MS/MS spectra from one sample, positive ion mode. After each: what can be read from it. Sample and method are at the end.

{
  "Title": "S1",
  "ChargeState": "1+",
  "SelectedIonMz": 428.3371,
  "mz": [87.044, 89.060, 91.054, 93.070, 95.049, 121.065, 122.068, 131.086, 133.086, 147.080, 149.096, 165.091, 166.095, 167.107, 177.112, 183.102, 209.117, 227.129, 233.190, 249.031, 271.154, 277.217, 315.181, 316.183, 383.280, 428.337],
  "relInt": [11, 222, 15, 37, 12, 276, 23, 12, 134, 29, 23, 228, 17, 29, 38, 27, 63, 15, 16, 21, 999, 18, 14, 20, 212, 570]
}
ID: C24H46NO5+; most likely C24H42O5 as [M+NH4]+. No structure assigned. (p = 0.97). It comes off at 631 s.
Peaks:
  121.065 C8H9O+
  165.091 C10H13O2+
  209.117 C12H17O3+
  271.154 C14H23O5+
  383.280 C22H39O5+ (loss of C2H7N)
  428.337 C24H46NO5+ (precursor)
Candidates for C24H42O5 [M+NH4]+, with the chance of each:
  CCOCCOCCOCCOCCOc1ccc(C(C)(C)CC(C)(C)C)cc1 30%
  not listed 70%

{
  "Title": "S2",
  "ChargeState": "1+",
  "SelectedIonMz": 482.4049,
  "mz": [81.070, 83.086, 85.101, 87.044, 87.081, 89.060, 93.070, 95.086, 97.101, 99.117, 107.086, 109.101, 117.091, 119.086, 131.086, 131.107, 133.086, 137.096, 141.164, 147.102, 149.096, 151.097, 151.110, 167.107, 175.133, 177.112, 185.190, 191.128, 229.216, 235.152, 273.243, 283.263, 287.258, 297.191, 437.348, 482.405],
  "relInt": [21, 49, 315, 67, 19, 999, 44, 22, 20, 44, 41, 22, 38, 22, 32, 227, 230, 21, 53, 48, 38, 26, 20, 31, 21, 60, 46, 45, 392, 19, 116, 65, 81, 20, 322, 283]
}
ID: C25H56NO7+; most likely C25H52O7 as [M+NH4]+. No structure assigned. Class: Organooxygen compounds. (p = 0.94). It comes off at 639 s.
Peaks:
  83.086 C6H11+
  85.101 C6H13+
  87.044 C4H7O2+
  93.070 C7H9+
  99.117 C7H15+
  107.086 C8H11+
  131.107 C7H15O2+
  141.164 C10H21+
  147.102 C7H15O3+
  185.190 C12H25O+
  191.128 C9H19O4+
  229.216 C14H29O2+
  437.348 C23H49O7+ (loss of C2H7N)
  482.405 C25H56NO7+ (precursor)

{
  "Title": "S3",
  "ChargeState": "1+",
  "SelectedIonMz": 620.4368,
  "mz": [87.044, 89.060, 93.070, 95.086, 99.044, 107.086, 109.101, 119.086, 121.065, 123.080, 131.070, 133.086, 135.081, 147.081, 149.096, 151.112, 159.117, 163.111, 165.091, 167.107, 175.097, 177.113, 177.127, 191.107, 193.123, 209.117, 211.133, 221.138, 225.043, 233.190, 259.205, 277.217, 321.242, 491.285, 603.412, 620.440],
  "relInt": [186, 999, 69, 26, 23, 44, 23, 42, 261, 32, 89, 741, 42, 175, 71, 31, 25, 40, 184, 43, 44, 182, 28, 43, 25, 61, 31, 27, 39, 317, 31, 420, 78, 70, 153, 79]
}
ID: Level 3: related to the [M+NH4]+ ion of Nonoxynol-9, CCCCCCCCCc1ccc(OCCOCCOCCOCCOCCOCCOCCOCCOCCO)cc1, with -CH2 (-14.0157 Da). Formula C32H58O10, [M+NH4]+. Suggests one CH2 fewer (demethylated form or lower homolog). The link is tentative. It comes off at 629 s.
Peaks:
  87.044 C4H7O2+
  89.060 C4H9O2+
  93.070 C7H9+
  119.086 C9H11+
  121.065 C8H9O+
  131.070 C6H11O3+
  135.081 C9H11O+
  147.081 C10H11O+
  149.096 C10H13O+
  163.111 C11H15O+
  165.091 C10H13O2+
  175.097 C8H15O4+
  177.113 C8H17O4+
  191.107 C12H15O2+
  193.123 C12H17O2+
  209.117 C12H17O3+
  211.133 C12H19O3+
  221.138 C10H21O5+
  233.190 C16H25O+
  259.205 C18H27O+
  277.217 C18H29O2+
  321.242 C20H33O3+
  491.285 C24H43O10+
  603.412 C32H59O10+ (loss of NH3)
  620.440 C32H62NO10+ (precursor)

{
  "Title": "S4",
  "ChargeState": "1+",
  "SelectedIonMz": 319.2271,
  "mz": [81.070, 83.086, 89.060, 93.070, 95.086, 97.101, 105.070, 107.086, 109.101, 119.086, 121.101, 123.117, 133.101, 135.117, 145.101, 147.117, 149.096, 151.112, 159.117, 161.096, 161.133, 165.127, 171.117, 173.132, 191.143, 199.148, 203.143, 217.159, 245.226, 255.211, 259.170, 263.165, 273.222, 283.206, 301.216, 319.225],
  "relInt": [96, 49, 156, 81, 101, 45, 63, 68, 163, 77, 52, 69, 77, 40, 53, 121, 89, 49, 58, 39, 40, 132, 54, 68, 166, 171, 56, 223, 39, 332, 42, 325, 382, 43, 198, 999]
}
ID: No confident match or formula. It comes off at 634 s.

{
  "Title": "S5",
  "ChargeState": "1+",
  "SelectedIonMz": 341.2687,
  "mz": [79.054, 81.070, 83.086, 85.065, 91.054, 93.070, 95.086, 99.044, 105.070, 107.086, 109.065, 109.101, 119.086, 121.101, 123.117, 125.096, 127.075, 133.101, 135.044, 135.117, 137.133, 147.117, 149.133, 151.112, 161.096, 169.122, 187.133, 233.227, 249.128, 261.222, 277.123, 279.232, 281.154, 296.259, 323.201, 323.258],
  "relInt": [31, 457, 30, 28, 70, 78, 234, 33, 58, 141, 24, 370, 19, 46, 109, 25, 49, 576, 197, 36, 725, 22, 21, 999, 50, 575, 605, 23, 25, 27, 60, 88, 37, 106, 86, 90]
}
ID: The ion is C20H37O4+. (p = 0.97). It comes off at 629 s.
Peaks:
  81.070 C6H9+
  91.054 C7H7+
  93.070 C7H9+
  95.086 C7H11+
  105.070 C8H9+
  107.086 C8H11+
  109.101 C8H13+
  121.101 C9H13+
  123.117 C9H15+
  127.075 C7H11O2+
  135.044 C8H7O2+
  137.133 C10H17+
  151.112 C10H15O+
  161.096 C11H13O+
  169.122 C10H17O2+
  187.133 C10H19O3+
  279.232 C18H31O2+ (loss of C2H6O2)
  323.258 C20H35O3+ (loss of H2O)

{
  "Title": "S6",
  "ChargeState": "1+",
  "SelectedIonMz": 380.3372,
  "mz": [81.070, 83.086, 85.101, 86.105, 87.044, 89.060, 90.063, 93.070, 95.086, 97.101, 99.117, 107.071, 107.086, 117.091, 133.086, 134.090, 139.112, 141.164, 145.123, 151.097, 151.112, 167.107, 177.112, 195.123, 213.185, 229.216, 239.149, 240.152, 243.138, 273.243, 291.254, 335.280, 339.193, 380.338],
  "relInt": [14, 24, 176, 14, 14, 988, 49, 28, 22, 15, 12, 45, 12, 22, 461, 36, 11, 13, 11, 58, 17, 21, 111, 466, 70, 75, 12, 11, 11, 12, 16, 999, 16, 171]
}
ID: [M+NH4]+ of C20H42O5: 3,6,9,12-Tetraoxatetracosan-1-ol, CCCCCCCCCCCCOCCOCCOCCOCCO, or an isomer much like it. Class: Organooxygen compounds. (p = 0.90). It comes off at 627 s.
Peaks:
  85.101 C6H13+
  107.071 C4H11O3+
  151.097 C6H15O4+
  195.123 C8H19O5+
  335.280 C18H39O5+ (loss of C2H7N)
  380.338 C20H46NO5+ (precursor)
Candidates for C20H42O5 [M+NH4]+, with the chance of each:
  3,6,9,12-Tetraoxatetracosan-1-ol, CCCCCCCCCCCCOCCOCCOCCOCCO 28%
  not listed 72%

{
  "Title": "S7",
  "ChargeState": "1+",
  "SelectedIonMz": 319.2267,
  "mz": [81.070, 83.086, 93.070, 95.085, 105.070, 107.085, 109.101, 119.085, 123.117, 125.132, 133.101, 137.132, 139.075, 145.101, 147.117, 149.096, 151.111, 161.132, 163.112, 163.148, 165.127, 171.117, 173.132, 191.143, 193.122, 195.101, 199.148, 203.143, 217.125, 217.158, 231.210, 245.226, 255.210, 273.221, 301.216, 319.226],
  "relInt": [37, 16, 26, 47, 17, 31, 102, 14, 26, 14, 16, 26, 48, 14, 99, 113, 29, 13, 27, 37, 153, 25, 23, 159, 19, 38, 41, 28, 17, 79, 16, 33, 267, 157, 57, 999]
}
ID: C20H31O3+; most likely C20H30O3 as [M+H]+. No structure assigned. (p = 0.95). It comes off at 628 s.
Peaks:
  81.070 C6H9+
  83.086 C6H11+
  93.070 C7H9+
  95.085 C7H11+
  105.070 C8H9+
  107.085 C8H11+
  109.101 C8H13+
  119.085 C9H11+
  123.117 C9H15+
  125.132 C9H17+
  137.132 C10H17+
  139.075 C8H11O2+
  145.101 C11H13+
  147.117 C11H15+
  149.096 C10H13O+
  151.111 C10H15O+
  161.132 C12H17+
  163.112 C11H15O+
  163.148 C12H19+
  165.127 C11H17O+
  171.117 C13H15+
  173.132 C13H17+
  191.143 C13H19O+
  193.122 C12H17O2+
  195.101 C11H15O3+
  199.148 C15H19+
  203.143 C14H19O+
  217.158 C15H21O+
  231.210 C17H27+ (loss of C3H4O3)
  245.226 C18H29+ (loss of C2H2O3)
  255.210 C19H27+ (loss of CH2O2 + H2O)
  273.221 C19H29O+ (loss of CH2O2)
  301.216 C20H29O2+ (loss of H2O)
  319.226 C20H31O3+ (precursor)

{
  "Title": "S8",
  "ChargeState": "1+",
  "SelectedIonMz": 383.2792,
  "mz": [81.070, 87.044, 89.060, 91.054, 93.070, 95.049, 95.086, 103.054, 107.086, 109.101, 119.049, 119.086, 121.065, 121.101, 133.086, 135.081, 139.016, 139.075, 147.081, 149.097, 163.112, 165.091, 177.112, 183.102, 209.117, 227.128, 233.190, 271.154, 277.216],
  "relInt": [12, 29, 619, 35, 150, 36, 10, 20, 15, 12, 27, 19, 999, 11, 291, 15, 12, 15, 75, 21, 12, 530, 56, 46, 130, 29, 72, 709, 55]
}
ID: The ion is C22H39O5+. Possibly formed in the source. (p = 1.00). It comes off at 631 s.
Peaks:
  93.070 C7H9+
  121.065 C8H9O+
  147.081 C10H11O+
  165.091 C10H13O2+
  183.102 C10H15O3+
  209.117 C12H17O3+
  233.190 C16H25O+
  271.154 C14H23O5+
  277.216 C18H29O2+

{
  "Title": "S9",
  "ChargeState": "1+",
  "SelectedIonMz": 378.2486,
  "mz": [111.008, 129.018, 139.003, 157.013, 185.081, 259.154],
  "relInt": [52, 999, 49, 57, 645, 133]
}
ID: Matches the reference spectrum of Tributyl citrate. Formula C18H32O7, ion [M+NH4]+, structure CCCCOC(=O)CC(O)(CC(=O)OCCCC)C(=O)OCCCC. Isomers are not excluded. It comes off at 638 s.
Peaks:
  111.008 C5H3O3+
  129.018 C5H5O4+
  157.013 C6H5O5+
  185.081 C9H13O4+
  259.154 C13H23O5+

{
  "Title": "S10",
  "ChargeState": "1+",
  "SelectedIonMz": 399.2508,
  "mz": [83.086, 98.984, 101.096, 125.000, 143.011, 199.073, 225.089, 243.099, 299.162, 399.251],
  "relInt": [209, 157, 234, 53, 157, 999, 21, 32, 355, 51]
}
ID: Level 2: Tri(butoxyethyl)phosphate | C18H39O7P | [M+H]+ | O(CCOCCCC)P(=O)(OCCOCCCC)OCCOCCCC. It comes off at 630 s.
Peaks:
  83.086 C6H11+
  98.984 H4O4P+
  101.096 C6H13O+ (*CCOCCCC)
  125.000 C2H6O4P+
  143.011 C2H8O5P+
  199.073 C6H16O5P+
  225.089 C8H18O5P+
  243.099 C8H20O6P+
  299.162 C12H28O6P+ (*OP(=O)(OCCOCCCC)OCCOCCCC)
  399.251 C18H40O7P+ (precursor)

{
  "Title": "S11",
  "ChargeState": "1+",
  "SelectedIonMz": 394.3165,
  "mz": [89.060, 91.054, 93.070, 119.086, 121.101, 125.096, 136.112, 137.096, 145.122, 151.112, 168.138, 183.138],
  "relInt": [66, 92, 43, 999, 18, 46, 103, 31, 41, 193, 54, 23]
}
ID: Ion formula probably C20H44NO6+. This ion alone may not settle the call. (p = 0.74). It comes off at 629 s.
Peaks:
  89.060 C4H9O2+
  91.054 C7H7+
  93.070 C7H9+
  119.086 C9H11+
  125.096 C8H13O+
  136.112 C9H14N+
  145.122 C8H17O2+
  151.112 C10H15O+
  168.138 C10H18NO+

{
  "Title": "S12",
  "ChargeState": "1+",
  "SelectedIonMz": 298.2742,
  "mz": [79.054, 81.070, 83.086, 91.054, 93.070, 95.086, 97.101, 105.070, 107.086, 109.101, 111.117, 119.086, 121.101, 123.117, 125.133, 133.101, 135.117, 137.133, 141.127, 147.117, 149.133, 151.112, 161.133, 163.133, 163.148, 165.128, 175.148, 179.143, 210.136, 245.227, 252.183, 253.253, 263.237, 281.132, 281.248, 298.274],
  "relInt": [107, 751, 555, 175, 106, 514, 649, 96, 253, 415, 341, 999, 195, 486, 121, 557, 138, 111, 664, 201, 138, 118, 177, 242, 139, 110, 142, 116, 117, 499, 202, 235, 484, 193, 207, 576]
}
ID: The ion is C18H36NO2+. Class: Fatty Acyls. (p = 1.00). It comes off at 632 s.
Peaks:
  79.054 C6H7+
  81.070 C6H9+
  83.086 C6H11+
  91.054 C7H7+
  93.070 C7H9+
  95.086 C7H11+
  97.101 C7H13+
  105.070 C8H9+
  107.086 C8H11+
  109.101 C8H13+
  111.117 C8H15+
  119.086 C9H11+
  121.101 C9H13+
  123.117 C9H15+
  125.133 C9H17+
  135.117 C10H15+
  137.133 C10H17+
  141.127 C9H17O+
  147.117 C11H15+
  149.133 C11H17+
  151.112 C10H15O+
  161.133 C12H17+
  163.148 C12H19+
  245.227 C18H29+ (loss of 2 H2O + NH3)
  253.253 C17H33O+ (loss of CH3NO)
  263.237 C18H31O+ (loss of H2O + NH3)
  281.248 C18H33O2+ (loss of NH3)
  298.274 C18H36NO2+ (precursor)

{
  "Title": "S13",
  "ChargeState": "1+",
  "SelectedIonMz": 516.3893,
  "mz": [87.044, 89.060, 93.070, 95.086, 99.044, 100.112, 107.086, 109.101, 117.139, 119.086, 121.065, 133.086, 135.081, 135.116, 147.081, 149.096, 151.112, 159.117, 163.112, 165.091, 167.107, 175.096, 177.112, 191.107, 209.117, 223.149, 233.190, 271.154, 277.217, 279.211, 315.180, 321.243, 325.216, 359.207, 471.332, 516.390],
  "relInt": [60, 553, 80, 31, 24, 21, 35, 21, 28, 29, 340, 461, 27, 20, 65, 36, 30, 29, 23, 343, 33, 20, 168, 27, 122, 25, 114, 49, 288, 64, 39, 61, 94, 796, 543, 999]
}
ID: C28H54NO7+; most likely C28H50O7 as [M+NH4]+. No structure assigned. (p = 0.91). It comes off at 630 s.
Peaks:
  87.044 C4H7O2+
  93.070 C7H9+
  107.086 C8H11+
  121.065 C8H9O+
  147.081 C10H11O+
  149.096 C10H13O+
  165.091 C10H13O2+
  167.107 C10H15O2+
  209.117 C12H17O3+
  233.190 C16H25O+
  271.154 C14H23O5+
  277.217 C18H29O2+
  279.211 C21H27+
  315.180 C16H27O6+
  359.207 C18H31O7+
  471.332 C26H47O7+ (loss of C2H7N)
  516.390 C28H54NO7+ (precursor)

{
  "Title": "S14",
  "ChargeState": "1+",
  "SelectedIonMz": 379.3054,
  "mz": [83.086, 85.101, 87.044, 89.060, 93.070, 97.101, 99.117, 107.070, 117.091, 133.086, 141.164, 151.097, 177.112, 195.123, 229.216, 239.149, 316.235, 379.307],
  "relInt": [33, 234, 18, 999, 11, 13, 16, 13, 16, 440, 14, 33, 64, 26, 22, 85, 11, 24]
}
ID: The ion is C20H43O6+. Class: Organooxygen compounds. (p = 1.00). It comes off at 627 s.
Peaks:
  85.101 C6H13+
  89.060 C4H9O2+
  177.112 C8H17O4+
  239.149 C10H23O6+
  379.307 C20H43O6+ (precursor)

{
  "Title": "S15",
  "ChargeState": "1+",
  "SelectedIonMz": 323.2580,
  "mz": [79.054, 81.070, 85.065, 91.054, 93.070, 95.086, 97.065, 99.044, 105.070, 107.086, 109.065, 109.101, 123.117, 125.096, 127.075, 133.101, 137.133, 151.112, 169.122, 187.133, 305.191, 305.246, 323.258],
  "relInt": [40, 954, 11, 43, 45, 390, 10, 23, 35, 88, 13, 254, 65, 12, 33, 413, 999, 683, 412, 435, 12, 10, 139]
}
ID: The ion is C20H35O3+. (p = 0.99). It comes off at 628 s.
Peaks:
  81.070 C6H9+
  91.054 C7H7+
  93.070 C7H9+
  95.086 C7H11+
  107.086 C8H11+
  109.101 C8H13+
  123.117 C9H15+
  137.133 C10H17+
  151.112 C10H15O+
  169.122 C10H17O2+
  187.133 C10H19O3+
  323.258 C20H35O3+ (precursor)

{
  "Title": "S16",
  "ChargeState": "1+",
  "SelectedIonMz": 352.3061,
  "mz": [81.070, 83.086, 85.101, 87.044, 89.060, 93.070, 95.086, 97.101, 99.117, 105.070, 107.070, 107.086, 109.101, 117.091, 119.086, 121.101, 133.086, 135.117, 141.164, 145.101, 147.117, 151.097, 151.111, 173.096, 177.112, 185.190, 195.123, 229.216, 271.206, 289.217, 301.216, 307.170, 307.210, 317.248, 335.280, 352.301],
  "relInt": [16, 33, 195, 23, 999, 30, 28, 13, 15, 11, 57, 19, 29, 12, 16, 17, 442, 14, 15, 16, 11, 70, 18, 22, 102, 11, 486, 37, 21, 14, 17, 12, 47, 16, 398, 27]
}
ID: C18H42NO5+; most likely C18H38O5 as [M+NH4]+. No structure assigned. (p = 0.98). It comes off at 633 s.
Peaks:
  85.101 C6H13+
  107.070 C4H11O3+
  151.097 C6H15O4+
  195.123 C8H19O5+
  335.280 C18H39O5+ (loss of NH3)
Candidates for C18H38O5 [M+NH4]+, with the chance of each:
  2-[2-[2-(2-decoxyethoxy)ethoxy]ethoxy]ethanol, CCCCCCCCCCOCCOCCOCCOCCO 37%
  2-[2-[2-[2-(8-methylnonoxy)ethoxy]ethoxy]ethoxy]ethanol, CC(C)CCCCCCCOCCOCCOCCOCCO 5%
  not listed 58%

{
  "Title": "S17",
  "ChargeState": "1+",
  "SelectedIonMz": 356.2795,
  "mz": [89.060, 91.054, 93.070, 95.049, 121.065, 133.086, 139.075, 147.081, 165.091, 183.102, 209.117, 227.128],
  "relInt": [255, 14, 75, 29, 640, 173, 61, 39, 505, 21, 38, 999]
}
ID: The ion is C20H38NO4+. Class: Benzene and substituted derivatives. (p = 1.00). It comes off at 631 s.
Peaks:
  93.070 C7H9+
  121.065 C8H9O+
  139.075 C8H11O2+
  165.091 C10H13O2+
  227.128 C12H19O4+

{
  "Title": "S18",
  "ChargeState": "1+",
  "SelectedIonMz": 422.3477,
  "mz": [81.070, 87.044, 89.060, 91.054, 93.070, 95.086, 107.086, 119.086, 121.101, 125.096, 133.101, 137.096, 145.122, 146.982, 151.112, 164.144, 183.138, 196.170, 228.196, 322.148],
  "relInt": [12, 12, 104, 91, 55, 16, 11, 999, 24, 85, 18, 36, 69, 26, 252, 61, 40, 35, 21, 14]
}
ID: The ion is C22H48NO6+. This ion alone may not settle the call. (p = 0.93). It comes off at 630 s.
Peaks:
  91.054 C7H7+
  93.070 C7H9+
  119.086 C9H11+
  125.096 C8H13O+
  145.122 C8H17O2+
  151.112 C10H15O+
  164.144 C11H18N+

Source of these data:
Source given for the study: environmental samples
Acquired on: Q Exactive
Study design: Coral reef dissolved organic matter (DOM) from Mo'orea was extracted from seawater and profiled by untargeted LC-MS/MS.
Setting: coral reef, Mo'orea
Method: Q Exactive LC-MS/MS, PPL extract
Material: seawater DOM (PPL extract)
Title: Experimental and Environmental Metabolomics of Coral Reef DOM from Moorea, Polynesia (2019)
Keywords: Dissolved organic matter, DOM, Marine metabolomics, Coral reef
